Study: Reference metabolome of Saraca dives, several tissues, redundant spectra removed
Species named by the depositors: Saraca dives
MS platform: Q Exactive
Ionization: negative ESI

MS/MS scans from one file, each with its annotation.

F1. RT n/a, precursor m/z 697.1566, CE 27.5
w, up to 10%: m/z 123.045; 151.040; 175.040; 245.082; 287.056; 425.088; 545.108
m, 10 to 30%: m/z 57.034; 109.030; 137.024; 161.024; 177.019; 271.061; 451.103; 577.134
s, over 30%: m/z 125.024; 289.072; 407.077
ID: The ion is C37H29O14-. Class: Flavonoids.
Peak formulas, by exact mass: 57.034 C3H5O- | 109.030 C6H5O2- | 123.045 C7H7O2- | 125.024 C6H5O3- | 137.024 C7H5O3- | 151.040 C8H7O3- | 161.024 C9H5O3- | 175.040 C10H7O3- | 177.019 C9H5O4- | 245.082 C14H13O4- | 271.061 C15H11O5- | 287.056 C15H11O6- | 289.072 C15H13O6- | 407.077 C22H15O8- | 425.088 C22H17O9- | 451.103 C24H19O9- | 545.108 C29H21O11- | 577.134 C30H25O12-

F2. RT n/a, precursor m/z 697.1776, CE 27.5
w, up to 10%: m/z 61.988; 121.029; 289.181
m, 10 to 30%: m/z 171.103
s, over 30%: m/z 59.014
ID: Best formula C34H34O16 as [M-H]-; not identified further.
Peak formulas, by exact mass: 59.014 C2H3O2- | 171.103 C9H15O3- | 289.181 C18H25O3-

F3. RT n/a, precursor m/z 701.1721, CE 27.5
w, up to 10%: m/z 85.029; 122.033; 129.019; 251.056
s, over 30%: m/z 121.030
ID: Ion formula probably C33H33O17-.
Peak formulas, by exact mass: 85.029 C4H5O2- | 121.030 C7H5O2- | 251.056 C12H11O6-

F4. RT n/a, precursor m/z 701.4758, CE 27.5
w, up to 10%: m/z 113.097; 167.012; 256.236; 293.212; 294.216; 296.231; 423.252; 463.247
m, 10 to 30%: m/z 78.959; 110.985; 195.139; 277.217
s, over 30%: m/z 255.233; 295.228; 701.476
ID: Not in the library, but it fragments like *OCC(COP(=O)(O)OC)O* with * = 2 chains, 34:2 in total offset by +15.9949 = +O. Formula C38H71O9P, [M-H]-. Likely change: an extra oxygen (hydroxylated or oxidized form). The link is tentative.
Peak formulas, by exact mass: 78.959 O3P- | 110.985 CH4O4P- | 167.012 C4H8O5P- | 255.233 C16H31O2- | 295.228 C18H31O3- | 463.247 C22H40O8P- | 701.476 C38H70O9P- (precursor)

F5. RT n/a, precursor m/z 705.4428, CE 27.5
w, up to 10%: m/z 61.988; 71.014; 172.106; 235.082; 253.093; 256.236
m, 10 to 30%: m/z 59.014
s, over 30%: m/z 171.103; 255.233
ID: Ion formula probably C36H65O13-.
Peak formulas, by exact mass: 59.014 C2H3O2- | 171.103 C9H15O3- | 235.082 C9H15O7- | 253.093 C9H17O8- | 255.233 C16H31O2-
